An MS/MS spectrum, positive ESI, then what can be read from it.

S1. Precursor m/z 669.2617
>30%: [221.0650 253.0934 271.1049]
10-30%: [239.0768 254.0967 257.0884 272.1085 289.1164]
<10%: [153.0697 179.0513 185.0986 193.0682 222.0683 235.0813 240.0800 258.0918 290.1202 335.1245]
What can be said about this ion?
Ion C36H40F3N2O5S+; neutral C36H39F3N2O5S, RDBE 17; structure open. tR 2.8 min.
Peak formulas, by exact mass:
  221.0650: C9H14FO3S+

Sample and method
Species: Ramaria formosa
Acquired on: impact HD
Extract: methanol
Material: mushroom fruiting body tissue
Setting: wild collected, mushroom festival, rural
Title: Mount Pisgah Mushrooms 2019 Samples
